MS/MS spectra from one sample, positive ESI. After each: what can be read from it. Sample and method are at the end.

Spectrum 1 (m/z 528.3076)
vs, >50%: m/z 387.2895 [C25H39O3+ loss of C2H8NO4P]
s, 20-50%: m/z 184.0734 [C5H15NO4P+]
m, 5-20%: m/z 91.0541 [C7H7+], 93.0701 [C7H9+], 95.0858 [C7H11+], 98.9843 [H4O4P+], 105.0701 [C8H9+], 107.0858 [C8H11+], 119.0856 [C9H11+], 121.1015 [C9H13+], 131.0853 [C10H11+], 133.1015 [C10H13+], 145.1015 [C11H13+], 159.1168 [C12H15+], 173.0206 [C3H10O6P+], 191.1432 [C13H19O+], 192.1460, 356.2965 [C24H38NO+ loss of C3H9O6P]
w, <5%: m/z 100.1121 [C6H14N+], 109.1015, 135.0800, 135.1171, 147.1175 [C11H15+], 161.1334, 171.1171, 175.1474 [C13H19+], 213.1644
Which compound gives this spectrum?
Ion formula C27H47NO7P+; adduct and structure open. Class: Glycerophospholipids. Elutes at 16.6 min.

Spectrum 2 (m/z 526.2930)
vs, >50%: m/z 385.2744 [C25H37O3+ loss of C2H8NO4P]
s, 20-50%: m/z 181.0261 [C5H10O5P+]
m, 5-20%: m/z 91.0545 [C7H7+], 93.0701 [C7H9+], 95.0858 [C7H11+], 98.9842 [H4O4P+], 105.0701 [C8H9+], 107.0856 [C8H11+], 109.1015 [C8H13+], 117.0701 [C9H9+], 119.0858 [C9H11+], 121.1015 [C9H13+], 125.0001 [C2H6O4P+], 131.0857 [C10H11+], 133.1014 [C10H13+], 143.0859 [C11H11+], 145.1015 [C11H13+], 147.1171 [C11H15+], 157.1013 [C12H13+], 159.1172 [C12H15+], 163.0156 [C5H8O4P+], 171.1172 [C13H15+], 184.0733 [C5H15NO4P+], 354.2793 [C24H36NO+ loss of C3H9O6P], 467.2557 [C25H40O6P+ loss of C2H5NO]
w, <5%: m/z 129.0702 [C10H9+], 135.1170, 155.0105 [C3H8O5P+], 161.1328 [C12H17+], 173.0211 [C3H10O6P+], 173.1322 [C13H17+], 185.1325, 198.0526, 203.1787, 216.0629 [C5H15NO6P+], 235.0373
Which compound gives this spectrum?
Ion formula C27H45NO7P+; adduct and structure open. Class: Glycerophospholipids. Elutes at 15.2 min.

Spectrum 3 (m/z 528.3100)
vs, >50%: m/z 387.2896 [C25H39O3+ loss of C2H8NO4P]
m, 5-20%: m/z 91.0545 [C7H7+], 93.0701 [C7H9+], 95.0858 [C7H11+], 105.0700 [C8H9+], 107.0857 [C8H11+], 109.1015 [C8H13+], 119.0857 [C9H11+], 121.1014 [C9H13+], 131.0856 [C10H11+], 133.1014 [C10H13+], 145.1012 [C11H13+]
w, <5%: m/z 117.0700 [C9H9+], 135.1173 [C10H15+], 147.1170 [C11H15+], 159.1167, 356.2952
Identity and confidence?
LPE 22:5, C27H46NO7P, [M+H]+; lysophosphatidylethanolamine by its class-specific fragments. Elutes at 15.6 min.

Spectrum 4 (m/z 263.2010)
vs, >50%: m/z 263.2005 [C17H27O2+ precursor]
m, 5-20%: m/z 93.0702 [C7H9+ loss of C10H18O2], 121.1014 [C9H13+ loss of C8H14O2], 133.1013 [C10H13+ loss of C7H14O2], 135.1170 [C10H15+ loss of C7H12O2], 147.1167 [C11H15+ loss of C6H12O2], 149.1328 [C11H17+ loss of C6H10O2], 161.1325 [C12H17+ loss of C5H10O2], 203.1795 [C15H23+ loss of C2H4O2], 207.1381 [C13H19O2+ loss of C4H8], 221.1541 [C14H21O2+ loss of C3H6], 227.1799 [C17H23+ loss of 2 H2O], 245.1902 [C17H25O+ loss of H2O]
w, <5%: m/z 95.0856 [C7H11+ loss of C10H16O2], 105.0701 [C8H9+ loss of C9H18O2], 107.0856 [C8H11+ loss of C9H16O2], 109.1012 [C8H13+ loss of C9H14O2], 119.0856 [C9H11+ loss of C8H16O2], 123.0794, 123.1166 [C9H15+ loss of C8H12O2], 147.0807 [C10H11O+ loss of C7H16O], 149.0965 [C10H13O+ loss of C7H14O], 157.1003, 161.0963 [C11H13O+ loss of C6H14O], 163.1481 [C12H19+ loss of C5H8O2], 167.1077 [C10H15O2+ loss of C7H12], 171.1169, 175.1119 [C12H15O+ loss of C5H12O], 179.1066 [C11H15O2+ loss of C6H12], 181.1230 [C11H17O2+ loss of C6H10], 189.1273 [C13H17O+ loss of C4H10O], 193.1224 [C12H17O2+ loss of C5H10], 217.1591 [C15H21O+ loss of C2H6O], 217.1953 [C16H25+ loss of CH2O2], 245.2257, 246.1948
What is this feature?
Ion formula C17H27O2+; adduct and structure open. Elutes at 7.9 min.

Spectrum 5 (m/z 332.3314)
vs, >50%: m/z 119.0858 [C9H11+], 332.3318 [C23H42N+ precursor]
s, 20-50%: m/z 212.2375 [C14H30N+ loss of C9H12]
w, <5%: m/z 136.1124, 214.2533 [C14H32N+ loss of C9H10]
Identity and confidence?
Ion formula C23H42N+; adduct and structure open. Class: Benzene and substituted derivatives. Elutes at 15.7 min.

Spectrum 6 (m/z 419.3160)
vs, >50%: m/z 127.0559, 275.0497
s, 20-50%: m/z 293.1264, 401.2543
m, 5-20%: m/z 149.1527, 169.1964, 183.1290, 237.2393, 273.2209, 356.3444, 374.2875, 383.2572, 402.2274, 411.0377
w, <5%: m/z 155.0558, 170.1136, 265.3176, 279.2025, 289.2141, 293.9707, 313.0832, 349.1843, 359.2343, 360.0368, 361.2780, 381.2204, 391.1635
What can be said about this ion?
Not annotated. Elutes at 9.8 min.

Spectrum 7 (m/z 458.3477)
vs, >50%: m/z 121.0651 [C8H9O+]
s, 20-50%: m/z 133.0861, 165.0913 [C10H13O2+], 247.2057 [C17H27O+], 291.2322
m, 5-20%: m/z 93.0702 [C7H9+], 100.1126, 104.1076, 147.0806 [C10H11O+], 184.0737, 209.1175 [C12H17O3+], 315.1810 [C16H27O6+ loss of C9H21N], 412.2120
w, <5%: m/z 149.0967 [C10H13O+], 163.1128 [C11H15O+], 177.1107, 288.9586, 430.1693, 450.3392
What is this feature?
Ion C25H48NO6+, likely [M+NH4]+ of C25H44O6; structure open. Elutes at 15.8 min.
Candidates for C25H44O6 [M+NH4]+, with the chance of each: CCCCCCCCCc1ccc(OCCOCCOCCOCCOCCO)cc1, p=0.18 | CCCCCCC(C)(C)c1ccc(OCCOCCOCCOCCOCCO)cc1, p=0.11 | something else, p=0.71

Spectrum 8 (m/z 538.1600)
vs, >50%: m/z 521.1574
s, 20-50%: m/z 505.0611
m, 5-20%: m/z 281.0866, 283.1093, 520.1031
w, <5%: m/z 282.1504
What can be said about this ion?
Unassigned. Elutes at 4.3 min.

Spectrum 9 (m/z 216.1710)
vs, >50%: m/z 110.0967 [C7H12N+ loss of C3H10N2O2], 185.1286 [C9H17N2O2+ loss of CH5N], 216.1709 [C10H22N3O2+ precursor]
s, 20-50%: m/z 116.0709 [C5H10NO2+ loss of C5H12N2], 128.0709 [C6H10NO2+ loss of C4H12N2], 141.1389 [C8H17N2+ loss of C2H5NO2], 147.1131 [C6H15N2O2+ loss of C4H7N]
m, 5-20%: m/z 130.0865 [C6H12NO2+ loss of C4H10N2], 173.1286 [C8H17N2O2+ loss of C2H5N], 187.1443 [C9H19N2O2+ loss of CH3N], 199.1443 [C10H19N2O2+ loss of NH3]
w, <5%: m/z 145.0974, 159.1131 [C7H15N2O2+ loss of C3H7N]
What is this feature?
Ion C10H22N3O2+, likely [M+H]+ of C10H21N3O2; structure open. Class: Carboxylic acids and derivatives. Elutes at 3.8 min.

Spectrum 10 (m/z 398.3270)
vs, >50%: m/z 398.3268 [C23H44NO4+ precursor]
m, 5-20%: m/z 135.1170 [C10H15+], 144.1020 [C7H14NO2+], 219.2108 [C16H27+ loss of C7H17NO4], 237.2213 [C16H29O+ loss of C7H15NO3], 339.2535 [C20H35O4+ loss of C3H9N]
w, <5%: m/z 93.0701 [C7H9+], 95.0858 [C7H11+], 97.0648 [C6H9O+], 97.1014 [C7H13+], 107.0857 [C8H11+], 109.1013 [C8H13+], 111.0806 [C7H11O+], 111.1170 [C8H15+], 115.0751, 121.1012 [C9H13+], 123.1169 [C9H15+], 125.0960 [C8H13O+], 137.1325 [C10H17+], 139.1116 [C9H15O+], 149.1326 [C11H17+], 153.1275 [C10H17O+], 157.0496 [C7H9O4+], 163.1485 [C12H19+], 167.1429 [C11H19O+], 177.1642 [C13H21+], 181.1590 [C12H21O+], 184.0742, 195.1737 [C13H23O+], 227.1284 [C12H19O4+ loss of C11H25N], 241.1437 [C13H21O4+ loss of C10H23N], 255.1591 [C14H23O4+ loss of C9H21N], 269.1748 [C15H25O4+ loss of C8H19N], 283.1904 [C16H27O4+ loss of C7H17N], 297.2067 [C17H29O4+ loss of C6H15N]
Which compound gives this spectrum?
Ion formula C23H44NO4+; adduct and structure open. Class: Fatty Acyls. Elutes at 14.3 min.

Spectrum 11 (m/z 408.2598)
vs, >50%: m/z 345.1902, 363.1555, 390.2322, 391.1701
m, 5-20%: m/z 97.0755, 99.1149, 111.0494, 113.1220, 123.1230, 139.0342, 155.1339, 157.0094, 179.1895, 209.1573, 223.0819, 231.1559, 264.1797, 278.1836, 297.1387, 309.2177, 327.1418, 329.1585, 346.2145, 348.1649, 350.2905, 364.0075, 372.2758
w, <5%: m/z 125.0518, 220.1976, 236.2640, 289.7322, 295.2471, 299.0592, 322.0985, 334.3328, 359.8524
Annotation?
No confident match or formula. Elutes at 5.7 min.

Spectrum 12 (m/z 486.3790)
vs, >50%: m/z 133.0861, 165.0915 [C10H13O2+], 315.1807 [C16H27O6+ loss of C11H25N]
s, 20-50%: m/z 121.0651 [C8H9O+], 209.1174 [C12H17O3+]
m, 5-20%: m/z 100.1127, 123.0808 [C8H11O+], 147.0814 [C10H11O+], 177.1115, 227.1285 [C12H19O4+], 247.2057 [C17H27O+], 271.1566, 291.2328, 441.3209 [C25H45O6+ loss of C2H7N], 486.3799 [C27H52NO6+ precursor]
w, <5%: m/z 262.0811, 309.8499, 334.2807, 380.8910
Which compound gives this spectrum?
Ion C27H52NO6+, likely [M+NH4]+ of C27H48O6; structure open. Class: Benzene and substituted derivatives. Elutes at 15.8 min.

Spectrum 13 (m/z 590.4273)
vs, >50%: m/z 121.0650 [C8H9O+], 133.0860, 247.2057 [C17H27O+], 291.2321 [C19H31O2+]
s, 20-50%: m/z 104.1072, 147.0805 [C10H11O+], 165.0911 [C10H13O2+], 531.2480
m, 5-20%: m/z 135.0807 [C9H11O+], 146.9818, 149.0963 [C10H13O+], 163.1120 [C11H15O+], 177.1122, 209.1169 [C12H17O3+]
w, <5%: m/z 93.0700 [C7H9+], 119.0854, 131.0704, 177.1269, 191.1070, 193.1223, 273.2217 [C19H29O+]
Best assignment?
Ion formula C31H60NO9+; adduct and structure open. Class: Phenol ethers. Elutes at 14.8 min.

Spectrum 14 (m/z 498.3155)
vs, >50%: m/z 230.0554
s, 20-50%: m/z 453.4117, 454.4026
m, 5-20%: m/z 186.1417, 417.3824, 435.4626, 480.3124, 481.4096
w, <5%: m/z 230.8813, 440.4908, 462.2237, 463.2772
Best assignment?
No annotation. Elutes at 16.1 min.

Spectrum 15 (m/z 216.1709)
vs, >50%: m/z 110.0966 [C7H12N+ loss of C3H10N2O2], 185.1284 [C9H17N2O2+ loss of CH5N], 216.1708 [C10H22N3O2+ precursor]
s, 20-50%: m/z 116.0707 [C5H10NO2+ loss of C5H12N2], 141.1387 [C8H17N2+ loss of C2H5NO2], 147.1130 [C6H15N2O2+ loss of C4H7N]
m, 5-20%: m/z 115.9642, 128.0708 [C6H10NO2+ loss of C4H12N2], 163.1481, 181.1585, 187.1445 [C9H19N2O2+ loss of CH3N], 199.1443 [C10H19N2O2+ loss of NH3]
w, <5%: m/z 130.0862 [C6H12NO2+ loss of C4H10N2], 198.1854, 210.8833
What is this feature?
Ion formula C10H22N3O2+; adduct and structure open. Class: Carboxylic acids and derivatives. Elutes at 4.8 min.

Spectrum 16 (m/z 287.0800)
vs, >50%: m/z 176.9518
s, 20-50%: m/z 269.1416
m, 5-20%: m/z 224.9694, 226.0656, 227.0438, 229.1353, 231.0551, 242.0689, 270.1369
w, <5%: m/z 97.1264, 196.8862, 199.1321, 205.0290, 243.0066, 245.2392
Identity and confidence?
No confident match or formula. Elutes at 9.5 min.

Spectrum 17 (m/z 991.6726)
vs, >50%: m/z 104.1072 [C5H14NO+], 184.0734 [C5H15NO4P+], 496.3398 [C24H51NO7P+]
s, 20-50%: m/z 478.3293 [C24H49NO6P+]
What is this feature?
Ion formula C48H101N2O14P2+; adduct and structure open. Class: Glycerophospholipids. Elutes at 17.7 min.

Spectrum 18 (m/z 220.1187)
vs, >50%: m/z 202.1078 [C9H16NO4+ loss of H2O], 220.1183 [C9H18NO5+ precursor]
s, 20-50%: m/z 90.0553 [C3H8NO2+ loss of C6H10O3], 184.0971 [C9H14NO3+ loss of 2 H2O]
m, 5-20%: m/z 98.0239 [C4H4NO2+ loss of C5H14O3], 116.0345 [C4H6NO3+ (*C(=O)NCCC(=O)O)], 124.0760 [C7H10NO+ loss of C2H8O4], 174.1128 [C8H16NO3+ loss of CH2O2]
w, <5%: m/z 103.0757 [C5H11O2+ (*C(O)C(C)(C)CO)], 142.0866 [C7H12NO2+ loss of C2H6O3], 155.0858, 160.0972 [C7H14NO3+ (*CNC(=O)C(O)C(C)(C)CO)], 166.0866 [C9H12NO2+ loss of 3 H2O], 174.0918, 176.0709
Identity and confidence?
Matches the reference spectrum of pantothenic acid. Formula C9H17NO5, ion [M+H]+, structure C(O)C(C)(C)C(O)C(=O)NCCC(=O)O. Compound class: Organic oxygen compounds > Organooxygen compounds. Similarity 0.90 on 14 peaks. Elutes at 2.9 min.

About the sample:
Sample origin: Mus musculus
Instrument: LTQ Orbitrap Velos
Method: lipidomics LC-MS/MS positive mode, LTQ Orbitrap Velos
Material: lung
Time: 2 days
Study: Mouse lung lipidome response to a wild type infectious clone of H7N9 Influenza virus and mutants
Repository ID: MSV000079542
